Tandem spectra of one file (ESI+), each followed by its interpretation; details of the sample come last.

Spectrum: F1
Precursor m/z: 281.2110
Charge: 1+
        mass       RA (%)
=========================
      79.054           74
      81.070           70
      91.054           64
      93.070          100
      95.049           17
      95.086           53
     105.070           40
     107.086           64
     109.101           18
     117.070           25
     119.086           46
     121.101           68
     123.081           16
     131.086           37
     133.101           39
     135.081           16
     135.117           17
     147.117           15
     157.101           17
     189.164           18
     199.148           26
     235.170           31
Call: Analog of 11-Keto-pregnanediol (CC(O)C1CCC2C3CCC4CC(O)CCC4(C)C3C(=O)CC12C); mass difference -54.0470, -C4H6. That gives C17H28O3 ([M+H]+). The scaffold is a hypothesis. RT = 659 s.
Peak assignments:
  m/z 79.054 C6H7+
  m/z 81.070 C6H9+
  m/z 91.054 C7H7+ (loss of C10H22O3)
  m/z 93.070 C7H9+ (loss of C10H20O3)
  m/z 95.086 C7H11+ (loss of C10H18O3)
  m/z 105.070 C8H9+ (loss of C9H20O3)
  m/z 107.086 C8H11+ (loss of C9H18O3)
  m/z 109.101 C8H13+ (loss of C9H16O3)
  m/z 117.070 C9H9+ (loss of C8H20O3)
  m/z 119.086 C9H11+ (loss of C8H18O3)
  m/z 121.101 C9H13+ (loss of C8H16O3)
  m/z 123.081 C8H11O+ (loss of C9H18O2)
  m/z 131.086 C10H11+ (loss of C7H18O3)
  m/z 133.101 C10H13+ (loss of C7H16O3)
  m/z 135.081 C9H11O+ (loss of C8H18O2)
  m/z 135.117 C10H15+ (loss of C7H14O3)
  m/z 147.117 C11H15+ (loss of C6H14O3)
  m/z 199.148 C15H19+ (loss of C2H10O3)
  m/z 235.170 C15H23O2+ (loss of C2H6O)

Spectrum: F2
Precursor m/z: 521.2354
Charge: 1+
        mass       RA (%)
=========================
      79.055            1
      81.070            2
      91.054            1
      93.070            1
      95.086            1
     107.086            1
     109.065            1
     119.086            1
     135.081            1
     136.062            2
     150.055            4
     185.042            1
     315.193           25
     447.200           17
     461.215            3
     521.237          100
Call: Likely formula C25H38O10 ([M+Na]+, ion C25H38NaO10+). (p = 0.98). RT = 631 s.
Candidates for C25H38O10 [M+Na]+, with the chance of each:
  7% Asebotoxin VII, CCC(=O)OC1C2CCC3(O)C(C)(O)C4C5OC5C(C)(C)C4(O)C(O)C(OC(C)=O)C13CC2(C)O
  4% CCC(=O)OC1C2CCC3(O)C(C)(O)C4C5OC5C(C)(C)C4(O)C(OC(C)=O)C(O)C13CC2(C)O
  89% other
Peak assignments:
  m/z 79.055 C6H7+
  m/z 81.070 C6H9+
  m/z 91.054 C7H7+
  m/z 93.070 C7H9+
  m/z 107.086 C8H11+
  m/z 315.193 C18H28NaO3+
  m/z 447.200 C22H32NaO8+ (loss of C3H6O2)
  m/z 461.215 C23H34NaO8+ (loss of C2H4O2)
  m/z 521.237 C25H38NaO10+ (precursor)

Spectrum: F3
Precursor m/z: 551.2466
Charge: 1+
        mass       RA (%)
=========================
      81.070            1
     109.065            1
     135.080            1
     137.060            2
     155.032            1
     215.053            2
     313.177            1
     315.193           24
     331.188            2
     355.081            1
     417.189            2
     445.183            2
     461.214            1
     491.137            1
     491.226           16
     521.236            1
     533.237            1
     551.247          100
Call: Likely formula C26H40O11 ([M+Na]+, ion C26H40NaO11+). (p = 0.97). RT = 616 s.
Peak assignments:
  m/z 109.065 C7H9O+
  m/z 135.080 C9H11O+
  m/z 137.060 C8H9O2+
  m/z 215.053 C7H12NaO6+
  m/z 315.193 C18H28NaO3+
  m/z 331.188 C18H28NaO4+
  m/z 417.189 C21H30NaO7+ (loss of C5H10O4)
  m/z 445.183 C22H30NaO8+ (loss of C4H10O3)
  m/z 491.226 C24H36NaO9+ (loss of C2H4O2)
  m/z 551.247 C26H40NaO11+ (precursor)

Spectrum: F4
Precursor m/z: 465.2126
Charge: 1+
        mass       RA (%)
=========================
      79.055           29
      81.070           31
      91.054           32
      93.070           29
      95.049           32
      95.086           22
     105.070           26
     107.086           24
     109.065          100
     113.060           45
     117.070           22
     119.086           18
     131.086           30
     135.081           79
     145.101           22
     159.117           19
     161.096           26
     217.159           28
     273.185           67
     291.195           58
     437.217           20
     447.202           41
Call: Ion formula C24H33O9+; adduct and structure open. (p = 0.97). RT = 628 s.
Peak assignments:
  m/z 79.055 C6H7+
  m/z 81.070 C6H9+
  m/z 91.054 C7H7+
  m/z 93.070 C7H9+
  m/z 95.049 C6H7O+
  m/z 95.086 C7H11+
  m/z 105.070 C8H9+
  m/z 107.086 C8H11+
  m/z 109.065 C7H9O+
  m/z 113.060 C6H9O2+
  m/z 117.070 C9H9+
  m/z 119.086 C9H11+
  m/z 131.086 C10H11+
  m/z 135.081 C9H11O+
  m/z 145.101 C11H13+
  m/z 159.117 C12H15+
  m/z 161.096 C11H13O+
  m/z 217.159 C15H21O+
  m/z 273.185 C18H25O2+ (loss of C6H8O7)
  m/z 291.195 C18H27O3+ (loss of C6H6O6)
  m/z 437.217 C23H33O8+ (loss of CO)
  m/z 447.202 C24H31O8+ (loss of H2O)

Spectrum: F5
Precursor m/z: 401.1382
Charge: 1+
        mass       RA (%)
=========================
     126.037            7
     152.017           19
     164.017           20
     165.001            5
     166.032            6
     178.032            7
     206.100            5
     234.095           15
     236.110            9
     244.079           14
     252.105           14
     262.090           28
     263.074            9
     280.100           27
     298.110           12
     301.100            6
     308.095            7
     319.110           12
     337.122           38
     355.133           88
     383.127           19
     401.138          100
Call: Likely formula C17H24N2O7S ([M+H]+, ion C17H25N2O7S+). (p = 0.97). RT = 646 s.
Peak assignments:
  m/z 126.037 C6H8NS+
  m/z 152.017 C7H6NOS+
  m/z 164.017 C8H6NOS+
  m/z 165.001 C8H5O2S+
  m/z 166.032 C8H8NOS+
  m/z 178.032 C9H8NOS+
  m/z 206.100 C12H16NS+ (loss of C5H9NO7)
  m/z 234.095 C13H16NOS+ (loss of C4H9NO6)
  m/z 236.110 C13H18NOS+ (loss of C4H7NO6)
  m/z 244.079 C14H14NOS+ (loss of C3H11NO6)
  m/z 252.105 C13H18NO2S+ (loss of C4H7NO5)
  m/z 262.090 C14H16NO2S+ (loss of C3H9NO5)
  m/z 263.074 C14H15O3S+ (loss of C3H10N2O4)
  m/z 280.100 C14H18NO3S+ (loss of C3H7NO4)
  m/z 298.110 C14H20NO4S+ (loss of C3H5NO3)
  m/z 301.100 C16H17N2O2S+ (loss of CH8O5)
  m/z 308.095 C15H18NO4S+ (loss of C2H7NO3)
  m/z 319.110 C16H19N2O3S+ (loss of CH6O4)
  m/z 337.122 C16H21N2O4S+ (loss of CH2O2 + H2O)
  m/z 355.133 C16H23N2O5S+ (loss of CH2O2)
  m/z 383.127 C17H23N2O6S+ (loss of H2O)
  m/z 401.138 C17H25N2O7S+ (precursor)

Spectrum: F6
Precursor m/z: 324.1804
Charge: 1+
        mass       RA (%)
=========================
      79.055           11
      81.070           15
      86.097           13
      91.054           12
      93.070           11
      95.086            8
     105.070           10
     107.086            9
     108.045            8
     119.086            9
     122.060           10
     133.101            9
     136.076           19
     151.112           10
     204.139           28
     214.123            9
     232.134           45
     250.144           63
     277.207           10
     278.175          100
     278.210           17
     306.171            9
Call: Likely formula C17H25NO5 ([M+H]+, ion C17H26NO5+). (p = 0.92). RT = 653 s.
Peak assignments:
  m/z 79.055 C6H7+
  m/z 81.070 C6H9+
  m/z 86.097 C5H12N+
  m/z 91.054 C7H7+
  m/z 93.070 C7H9+
  m/z 95.086 C7H11+
  m/z 105.070 C8H9+
  m/z 107.086 C8H11+
  m/z 108.045 C6H6NO+
  m/z 119.086 C9H11+
  m/z 122.060 C7H8NO+
  m/z 133.101 C10H13+ (loss of C7H13NO5)
  m/z 136.076 C8H10NO+ (loss of C9H16O4)
  m/z 151.112 C10H15O+ (loss of C7H11NO4)
  m/z 204.139 C13H18NO+ (loss of C4H8O4)
  m/z 214.123 C14H16NO+ (loss of C3H10O4)
  m/z 232.134 C14H18NO2+ (loss of C3H8O3)
  m/z 250.144 C14H20NO3+ (loss of C3H6O2)
  m/z 278.175 C16H24NO3+ (loss of CH2O2)
  m/z 306.171 C17H24NO4+ (loss of H2O)

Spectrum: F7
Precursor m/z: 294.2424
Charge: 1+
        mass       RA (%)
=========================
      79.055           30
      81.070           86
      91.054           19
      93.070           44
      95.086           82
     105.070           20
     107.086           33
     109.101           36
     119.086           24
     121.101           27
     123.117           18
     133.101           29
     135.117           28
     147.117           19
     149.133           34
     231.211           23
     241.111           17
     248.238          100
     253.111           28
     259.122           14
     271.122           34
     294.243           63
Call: Ion formula C18H32NO2+; adduct and structure open. (p = 1.00). RT = 605 s.
Candidates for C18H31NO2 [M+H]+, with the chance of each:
  14% 2-aminooctadeca-9,12,15-trienoic acid, CCC=CCC=CCC=CCCCCCCC(N)C(=O)O
  86% other
Peak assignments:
  m/z 79.055 C6H7+
  m/z 81.070 C6H9+
  m/z 91.054 C7H7+
  m/z 93.070 C7H9+
  m/z 95.086 C7H11+ (loss of C11H21NO2)
  m/z 105.070 C8H9+ (loss of C10H23NO2)
  m/z 107.086 C8H11+ (loss of C10H21NO2)
  m/z 109.101 C8H13+ (loss of C10H19NO2)
  m/z 119.086 C9H11+ (loss of C9H21NO2)
  m/z 121.101 C9H13+ (loss of C9H19NO2)
  m/z 123.117 C9H15+ (loss of C9H17NO2)
  m/z 133.101 C10H13+ (loss of C8H19NO2)
  m/z 135.117 C10H15+ (loss of C8H17NO2)
  m/z 147.117 C11H15+ (loss of C7H17NO2)
  m/z 149.133 C11H17+ (loss of C7H15NO2)
  m/z 231.211 C17H27+ (loss of CH5NO2)
  m/z 248.238 C17H30N+ (loss of CH2O2)
  m/z 294.243 C18H32NO2+ (precursor)

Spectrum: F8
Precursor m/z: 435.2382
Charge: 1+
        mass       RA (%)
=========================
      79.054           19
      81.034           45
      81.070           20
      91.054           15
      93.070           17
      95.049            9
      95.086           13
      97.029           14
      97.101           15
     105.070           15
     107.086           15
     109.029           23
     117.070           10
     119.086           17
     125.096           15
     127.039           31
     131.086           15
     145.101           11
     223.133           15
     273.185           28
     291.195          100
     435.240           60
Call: Ion formula probably C24H35O7+. (p = 0.87). RT = 611 s.
Peak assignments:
  m/z 79.054 C6H7+
  m/z 81.034 C5H5O+
  m/z 81.070 C6H9+
  m/z 91.054 C7H7+
  m/z 93.070 C7H9+
  m/z 95.049 C6H7O+
  m/z 95.086 C7H11+
  m/z 97.029 C5H5O2+
  m/z 97.101 C7H13+
  m/z 105.070 C8H9+
  m/z 107.086 C8H11+
  m/z 109.029 C6H5O2+
  m/z 117.070 C9H9+
  m/z 119.086 C9H11+
  m/z 125.096 C8H13O+
  m/z 127.039 C6H7O3+
  m/z 131.086 C10H11+
  m/z 145.101 C11H13+
  m/z 223.133 C13H19O3+
  m/z 273.185 C18H25O2+ (loss of C6H10O5)
  m/z 291.195 C18H27O3+ (loss of C6H8O4)
  m/z 435.240 C24H35O7+ (precursor)

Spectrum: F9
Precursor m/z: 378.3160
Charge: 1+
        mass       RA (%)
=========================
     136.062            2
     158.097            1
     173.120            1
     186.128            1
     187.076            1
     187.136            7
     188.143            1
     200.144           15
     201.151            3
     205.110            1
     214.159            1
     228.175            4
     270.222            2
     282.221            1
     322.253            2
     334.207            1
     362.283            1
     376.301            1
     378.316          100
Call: Ion formula probably C27H40N+. (p = 0.61). RT = 644 s.
Peak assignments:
  m/z 158.097 C11H12N+
  m/z 186.128 C13H16N+ (loss of C14H24)
  m/z 187.136 C13H17N+•
  m/z 200.144 C14H18N+ (loss of C13H22)
  m/z 201.151 C14H19N+•
  m/z 214.159 C15H20N+ (loss of C12H20)
  m/z 228.175 C16H22N+ (loss of C11H18)
  m/z 270.222 C19H28N+ (loss of C8H12)
  m/z 322.253 C23H32N+ (loss of C4H8)
  m/z 362.283 C26H36N+ (loss of CH4)
  m/z 378.316 C27H40N+ (precursor)

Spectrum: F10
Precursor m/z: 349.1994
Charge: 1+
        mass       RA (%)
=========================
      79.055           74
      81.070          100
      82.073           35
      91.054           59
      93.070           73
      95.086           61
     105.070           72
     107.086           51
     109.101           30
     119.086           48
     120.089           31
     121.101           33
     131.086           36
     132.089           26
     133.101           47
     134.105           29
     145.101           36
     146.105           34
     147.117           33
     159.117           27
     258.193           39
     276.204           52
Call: Level 4: C20H28O5 | [M+H]+. RT = 638 s.
Peak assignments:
  m/z 79.055 C6H7+
  m/z 81.070 C6H9+
  m/z 91.054 C7H7+
  m/z 93.070 C7H9+
  m/z 95.086 C7H11+
  m/z 105.070 C8H9+
  m/z 107.086 C8H11+
  m/z 109.101 C8H13+
  m/z 119.086 C9H11+
  m/z 121.101 C9H13+
  m/z 131.086 C10H11+
  m/z 133.101 C10H13+
  m/z 145.101 C11H13+
  m/z 147.117 C11H15+
  m/z 159.117 C12H15+ (loss of C8H14O5)

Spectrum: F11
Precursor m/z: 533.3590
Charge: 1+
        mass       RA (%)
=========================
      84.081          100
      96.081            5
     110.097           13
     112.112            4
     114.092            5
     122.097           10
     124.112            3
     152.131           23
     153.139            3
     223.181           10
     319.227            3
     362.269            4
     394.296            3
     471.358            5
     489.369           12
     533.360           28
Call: Ion formula C30H49N2O6+; adduct and structure open. (p = 0.98). RT = 601 s.
Peak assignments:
  m/z 84.081 C5H10N+
  m/z 96.081 C6H10N+
  m/z 110.097 C7H12N+
  m/z 114.092 C6H12NO+
  m/z 122.097 C8H12N+
  m/z 223.181 C13H23N2O+
  m/z 471.358 C29H47N2O3+ (loss of CH2O3)
  m/z 489.369 C29H49N2O4+ (loss of CO2)
  m/z 533.360 C30H49N2O6+ (precursor)

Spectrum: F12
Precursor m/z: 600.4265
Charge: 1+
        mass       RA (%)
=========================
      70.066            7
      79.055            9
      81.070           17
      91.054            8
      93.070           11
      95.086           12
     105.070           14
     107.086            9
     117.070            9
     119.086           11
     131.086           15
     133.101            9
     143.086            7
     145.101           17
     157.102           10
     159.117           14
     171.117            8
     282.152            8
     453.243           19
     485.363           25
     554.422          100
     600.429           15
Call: Ion formula probably C36H58NO6+. (p = 0.86). RT = 626 s.
Peak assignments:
  m/z 70.066 C4H8N+
  m/z 79.055 C6H7+
  m/z 81.070 C6H9+
  m/z 91.054 C7H7+
  m/z 93.070 C7H9+
  m/z 95.086 C7H11+
  m/z 105.070 C8H9+
  m/z 107.086 C8H11+
  m/z 117.070 C9H9+
  m/z 119.086 C9H11+
  m/z 131.086 C10H11+
  m/z 133.101 C10H13+
  m/z 143.086 C11H11+
  m/z 145.101 C11H13+
  m/z 157.102 C12H13+
  m/z 159.117 C12H15+
  m/z 171.117 C13H15+
  m/z 485.363 C31H49O4+ (loss of C5H9NO2)
  m/z 554.422 C35H56NO4+ (loss of CH2O2)
  m/z 600.429 C36H58NO6+ (precursor)

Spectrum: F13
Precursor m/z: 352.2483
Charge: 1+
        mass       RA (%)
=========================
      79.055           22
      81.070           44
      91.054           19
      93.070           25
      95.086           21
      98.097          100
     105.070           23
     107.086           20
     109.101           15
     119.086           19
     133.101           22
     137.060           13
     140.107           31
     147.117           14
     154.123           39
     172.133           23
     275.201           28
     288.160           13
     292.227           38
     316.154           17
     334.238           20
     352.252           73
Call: No confident match or formula. RT = 658 s

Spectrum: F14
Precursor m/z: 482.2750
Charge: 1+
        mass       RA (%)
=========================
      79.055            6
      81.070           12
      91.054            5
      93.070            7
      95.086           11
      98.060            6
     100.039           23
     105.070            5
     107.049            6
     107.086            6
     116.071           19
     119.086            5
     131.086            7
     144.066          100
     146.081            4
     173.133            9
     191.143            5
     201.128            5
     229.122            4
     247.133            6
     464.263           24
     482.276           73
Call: Ion formula C25H40NO8+; adduct and structure open. (p = 0.95). RT = 639 s.
Peak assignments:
  m/z 79.055 C6H7+
  m/z 81.070 C6H9+
  m/z 91.054 C7H7+
  m/z 93.070 C7H9+
  m/z 95.086 C7H11+
  m/z 98.060 C5H8NO+
  m/z 100.039 C4H6NO2+
  m/z 105.070 C8H9+
  m/z 107.049 C7H7O+
  m/z 107.086 C8H11+
  m/z 116.071 C5H10NO2+
  m/z 119.086 C9H11+
  m/z 131.086 C10H11+
  m/z 144.066 C6H10NO3+
  m/z 146.081 C6H12NO3+
  m/z 173.133 C13H17+
  m/z 191.143 C13H19O+
  m/z 201.128 C14H17O+
  m/z 229.122 C15H17O2+
  m/z 247.133 C15H19O3+
  m/z 464.263 C25H38NO7+ (loss of H2O)
  m/z 482.276 C25H40NO8+ (precursor)

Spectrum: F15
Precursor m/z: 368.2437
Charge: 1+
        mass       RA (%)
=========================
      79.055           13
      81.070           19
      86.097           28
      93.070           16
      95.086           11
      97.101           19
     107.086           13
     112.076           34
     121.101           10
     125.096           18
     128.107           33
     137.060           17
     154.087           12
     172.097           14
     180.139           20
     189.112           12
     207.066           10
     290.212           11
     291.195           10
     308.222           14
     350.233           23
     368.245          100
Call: Ion formula C20H34NO5+; adduct and structure open. (p = 0.98). RT = 605 s.
Peak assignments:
  m/z 79.055 C6H7+
  m/z 81.070 C6H9+
  m/z 86.097 C5H12N+
  m/z 93.070 C7H9+
  m/z 95.086 C7H11+
  m/z 97.101 C7H13+
  m/z 107.086 C8H11+
  m/z 112.076 C6H10NO+
  m/z 121.101 C9H13+
  m/z 125.096 C8H13O+
  m/z 128.107 C7H14NO+
  m/z 137.060 C8H9O2+
  m/z 154.087 C8H12NO2+
  m/z 172.097 C8H14NO3+ (loss of C12H20O2)
  m/z 180.139 C11H18NO+ (loss of C9H16O4)
  m/z 189.112 C9H17O4+ (loss of C11H17NO)
  m/z 290.212 C18H28NO2+ (loss of C2H6O3)
  m/z 291.195 C18H27O3+ (loss of C2H7NO2)
  m/z 308.222 C18H30NO3+ (loss of C2H4O2)
  m/z 350.233 C20H32NO4+ (loss of H2O)
  m/z 368.245 C20H34NO5+ (precursor)

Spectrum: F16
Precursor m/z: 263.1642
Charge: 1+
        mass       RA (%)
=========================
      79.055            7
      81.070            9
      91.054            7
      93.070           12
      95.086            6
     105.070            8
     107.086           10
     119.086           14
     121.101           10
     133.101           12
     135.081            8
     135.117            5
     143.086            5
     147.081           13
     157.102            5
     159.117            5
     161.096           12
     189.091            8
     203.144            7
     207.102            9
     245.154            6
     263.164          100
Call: Ion formula C16H23O3+; adduct and structure open. (p = 1.00). RT = 634 s.
Peak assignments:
  m/z 79.055 C6H7+ (loss of C10H16O3)
  m/z 81.070 C6H9+ (loss of C10H14O3)
  m/z 91.054 C7H7+ (loss of C9H16O3)
  m/z 93.070 C7H9+ (loss of C9H14O3)
  m/z 95.086 C7H11+ (loss of C9H12O3)
  m/z 105.070 C8H9+ (loss of C8H14O3)
  m/z 107.086 C8H11+ (loss of C8H12O3)
  m/z 119.086 C9H11+ (loss of C7H12O3)
  m/z 121.101 C9H13+ (loss of C7H10O3)
  m/z 133.101 C10H13+ (loss of C6H10O3)
  m/z 135.081 C9H11O+ (loss of C7H12O2)
  m/z 135.117 C10H15+ (loss of C6H8O3)
  m/z 143.086 C11H11+ (loss of C5H12O3)
  m/z 147.081 C10H11O+ (loss of C6H12O2)
  m/z 157.102 C12H13+ (loss of C4H10O3)
  m/z 159.117 C12H15+ (loss of C4H8O3)
  m/z 161.096 C11H13O+ (loss of C5H10O2)
  m/z 189.091 C12H13O2+ (loss of C4H10O)
  m/z 203.144 C14H19O+ (loss of C2H4O2)
  m/z 207.102 C12H15O3+ (loss of C4H8)
  m/z 245.154 C16H21O2+ (loss of H2O)
  m/z 263.164 C16H23O3+ (precursor)

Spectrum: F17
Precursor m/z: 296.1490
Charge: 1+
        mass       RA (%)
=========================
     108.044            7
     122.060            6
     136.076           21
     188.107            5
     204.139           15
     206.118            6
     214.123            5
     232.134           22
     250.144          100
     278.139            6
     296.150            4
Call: Likely formula C15H21NO5 ([M+H]+, ion C15H22NO5+). (p = 0.87). RT = 615 s.
Peak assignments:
  m/z 108.044 C6H6NO+ (loss of C9H16O4)
  m/z 122.060 C7H8NO+ (loss of C8H14O4)
  m/z 136.076 C8H10NO+ (loss of C7H12O4)
  m/z 188.107 C12H14NO+ (loss of C3H8O4)
  m/z 204.139 C13H18NO+ (loss of C2H4O4)
  m/z 206.118 C12H16NO2+ (loss of C3H6O3)
  m/z 214.123 C14H16NO+ (loss of CH6O4)
  m/z 232.134 C14H18NO2+ (loss of CH2O2 + H2O)
  m/z 250.144 C14H20NO3+ (loss of CH2O2)
  m/z 278.139 C15H20NO4+ (loss of H2O)
  m/z 296.150 C15H22NO5+ (precursor)

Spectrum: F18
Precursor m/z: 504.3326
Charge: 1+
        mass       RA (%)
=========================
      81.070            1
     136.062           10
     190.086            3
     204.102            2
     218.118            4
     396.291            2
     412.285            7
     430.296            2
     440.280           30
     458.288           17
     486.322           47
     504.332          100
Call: Ion formula C29H46NO6+; adduct and structure open. (p = 0.97). RT = 623 s.
Peak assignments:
  m/z 190.086 C11H12NO2+
  m/z 218.118 C13H16NO2+
  m/z 396.291 C26H38NO2+ (loss of C3H8O4)
  m/z 412.285 C26H38NO3+ (loss of C3H8O3)
  m/z 440.280 C27H38NO4+ (loss of C2H8O2)
  m/z 486.322 C29H44NO5+ (loss of H2O)
  m/z 504.332 C29H46NO6+ (precursor)

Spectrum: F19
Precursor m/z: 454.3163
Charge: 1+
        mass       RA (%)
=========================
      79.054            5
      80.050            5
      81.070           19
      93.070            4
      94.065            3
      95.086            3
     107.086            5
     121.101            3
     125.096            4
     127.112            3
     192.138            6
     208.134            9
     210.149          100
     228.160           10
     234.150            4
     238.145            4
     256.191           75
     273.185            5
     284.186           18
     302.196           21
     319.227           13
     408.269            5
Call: Ion formula C25H44NO6+; adduct and structure open. (p = 0.97). RT = 629 s.
Peak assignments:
  m/z 79.054 C6H7+
  m/z 80.050 C5H6N+
  m/z 81.070 C6H9+
  m/z 93.070 C7H9+
  m/z 107.086 C8H11+
  m/z 125.096 C8H13O+
  m/z 192.138 C12H18NO+
  m/z 208.134 C12H18NO2+
  m/z 210.149 C12H20NO2+
  m/z 228.160 C12H22NO3+
  m/z 238.145 C13H20NO3+
  m/z 256.191 C14H26NO3+ (loss of C11H18O3)
  m/z 284.186 C15H26NO4+ (loss of C10H18O2)
  m/z 302.196 C15H28NO5+ (loss of C10H16O)
  m/z 319.227 C20H31O3+ (loss of C5H13NO3)

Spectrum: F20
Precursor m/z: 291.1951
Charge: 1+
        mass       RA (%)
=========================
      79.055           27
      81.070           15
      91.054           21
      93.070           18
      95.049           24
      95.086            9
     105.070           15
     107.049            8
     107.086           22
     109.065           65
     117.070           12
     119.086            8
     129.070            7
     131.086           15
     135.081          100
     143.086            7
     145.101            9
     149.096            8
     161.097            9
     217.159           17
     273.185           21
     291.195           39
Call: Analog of nandrolone (CC12CCC3C4=C(CCC3C1CCC2O)CC(=O)CC4); mass difference +15.9949, +O. Likely C18H26O3, observed as [M+H]+. The formula is firmer than the structure. RT = 643 s.
Peak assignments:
  m/z 79.055 C6H7+
  m/z 81.070 C6H9+
  m/z 91.054 C7H7+
  m/z 93.070 C7H9+ (loss of C11H18O3)
  m/z 95.049 C6H7O+ (loss of C12H20O2)
  m/z 95.086 C7H11+ (loss of C11H16O3)
  m/z 105.070 C8H9+ (loss of C10H18O3)
  m/z 107.049 C7H7O+ (loss of C11H20O2)
  m/z 107.086 C8H11+ (loss of C10H16O3)
  m/z 109.065 C7H9O+ (loss of C11H18O2)
  m/z 117.070 C9H9+ (loss of C9H18O3)
  m/z 119.086 C9H11+ (loss of C9H16O3)
  m/z 129.070 C10H9+ (loss of C8H18O3)
  m/z 131.086 C10H11+ (loss of C8H16O3)
  m/z 135.081 C9H11O+ (loss of C9H16O2)
  m/z 143.086 C11H11+ (loss of C7H16O3)
  m/z 145.101 C11H13+ (loss of C7H14O3)
  m/z 149.096 C10H13O+ (loss of C8H14O2)
  m/z 161.097 C11H13O+ (loss of C7H14O2)
  m/z 273.185 C18H25O2+ (loss of H2O)
  m/z 291.195 C18H27O3+ (precursor)

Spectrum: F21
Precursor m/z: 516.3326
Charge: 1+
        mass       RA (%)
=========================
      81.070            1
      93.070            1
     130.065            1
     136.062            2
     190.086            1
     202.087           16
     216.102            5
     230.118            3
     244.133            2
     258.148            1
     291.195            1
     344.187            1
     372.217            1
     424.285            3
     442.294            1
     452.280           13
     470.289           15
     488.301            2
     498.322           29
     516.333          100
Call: Formula only (level 4): ion C30H46NO6+; adduct uncertain. RT = 635 s.
Peak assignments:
  m/z 190.086 C11H12NO2+
  m/z 202.087 C12H12NO2+
  m/z 216.102 C13H14NO2+
  m/z 230.118 C14H16NO2+
  m/z 244.133 C15H18NO2+
  m/z 258.148 C16H20NO2+
  m/z 424.285 C27H38NO3+ (loss of C3H8O3)
  m/z 452.280 C28H38NO4+ (loss of C2H8O2)
  m/z 470.289 C28H40NO5+ (loss of C2H6O)
  m/z 488.301 C28H42NO6+ (loss of C2H4)
  m/z 498.322 C30H44NO5+ (loss of H2O)
  m/z 516.333 C30H46NO6+ (precursor)

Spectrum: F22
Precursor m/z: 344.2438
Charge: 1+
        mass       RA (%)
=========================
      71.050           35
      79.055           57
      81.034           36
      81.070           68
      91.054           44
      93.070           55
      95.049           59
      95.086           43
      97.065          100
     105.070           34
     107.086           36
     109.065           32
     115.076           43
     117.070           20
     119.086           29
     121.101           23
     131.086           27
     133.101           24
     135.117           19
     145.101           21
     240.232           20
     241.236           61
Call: Ion formula C18H34NO5+; adduct and structure open. (p = 0.99). RT = 615 s.
Peak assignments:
  m/z 71.050 C4H7O+
  m/z 79.055 C6H7+
  m/z 81.034 C5H5O+
  m/z 81.070 C6H9+
  m/z 91.054 C7H7+
  m/z 93.070 C7H9+
  m/z 95.049 C6H7O+
  m/z 95.086 C7H11+
  m/z 97.065 C6H9O+
  m/z 105.070 C8H9+
  m/z 107.086 C8H11+
  m/z 109.065 C7H9O+
  m/z 115.076 C6H11O2+
  m/z 117.070 C9H9+
  m/z 119.086 C9H11+
  m/z 121.101 C9H13+
  m/z 131.086 C10H11+
  m/z 133.101 C10H13+
  m/z 135.117 C10H15+
  m/z 145.101 C11H13+ (loss of C7H21NO5)
  m/z 240.232 C15H30NO+ (loss of C3H4O4)

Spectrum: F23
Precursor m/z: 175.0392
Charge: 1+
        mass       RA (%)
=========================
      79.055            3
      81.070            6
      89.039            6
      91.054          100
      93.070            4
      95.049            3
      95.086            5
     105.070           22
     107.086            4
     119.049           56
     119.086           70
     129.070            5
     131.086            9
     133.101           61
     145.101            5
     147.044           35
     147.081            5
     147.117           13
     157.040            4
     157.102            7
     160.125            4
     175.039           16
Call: Ion formula C10H7O3+; adduct and structure open. Possibly formed in the source. (p = 0.91). RT = 615 s.
Peak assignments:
  m/z 89.039 C7H5+ (loss of C3H2O3)
  m/z 91.054 C7H7+ (loss of C3O3)
  m/z 119.049 C8H7O+ (loss of C2O2)
  m/z 147.044 C9H7O2+ (loss of CO)
  m/z 175.039 C10H7O3+ (precursor)

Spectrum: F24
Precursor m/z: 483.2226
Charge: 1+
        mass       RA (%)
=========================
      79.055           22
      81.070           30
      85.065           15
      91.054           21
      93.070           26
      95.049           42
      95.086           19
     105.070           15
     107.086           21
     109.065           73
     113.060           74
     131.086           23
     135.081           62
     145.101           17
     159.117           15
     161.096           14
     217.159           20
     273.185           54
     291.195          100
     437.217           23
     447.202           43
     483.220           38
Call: Ion formula C24H35O10+; adduct and structure open. (p = 0.98). RT = 627 s.
Peak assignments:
  m/z 79.055 C6H7+
  m/z 81.070 C6H9+
  m/z 85.065 C5H9O+
  m/z 91.054 C7H7+
  m/z 93.070 C7H9+
  m/z 95.049 C6H7O+
  m/z 95.086 C7H11+
  m/z 105.070 C8H9+
  m/z 107.086 C8H11+
  m/z 109.065 C7H9O+
  m/z 113.060 C6H9O2+
  m/z 131.086 C10H11+
  m/z 135.081 C9H11O+
  m/z 145.101 C11H13+
  m/z 159.117 C12H15+
  m/z 161.096 C11H13O+
  m/z 217.159 C15H21O+
  m/z 273.185 C18H25O2+
  m/z 291.195 C18H27O3+ (loss of C6H8O7)
  m/z 437.217 C23H33O8+ (loss of CH2O2)
  m/z 447.202 C24H31O8+ (loss of 2 H2O)
  m/z 483.220 C24H35O10+ (precursor)

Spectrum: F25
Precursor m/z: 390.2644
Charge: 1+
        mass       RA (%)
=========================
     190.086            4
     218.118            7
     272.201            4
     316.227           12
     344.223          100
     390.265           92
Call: Ion formula probably C23H36NO4+. (p = 0.88). RT = 608 s.
Peak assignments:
  m/z 218.118 C13H16NO2+ (loss of C10H20O2)
  m/z 316.227 C20H30NO2+ (loss of C3H6O2)
  m/z 344.223 C21H30NO3+ (loss of C2H6O)
  m/z 390.265 C23H36NO4+ (precursor)

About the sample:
Source given for the study: Solanum lycopersicum
Acquired on: Q Exactive
Study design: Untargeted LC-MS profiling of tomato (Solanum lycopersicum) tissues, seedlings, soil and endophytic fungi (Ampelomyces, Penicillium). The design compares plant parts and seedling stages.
Extract: methanol-water (1:1)
Material: soil
Method: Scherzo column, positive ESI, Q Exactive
Study: Tomato Endophyte Positive Mode
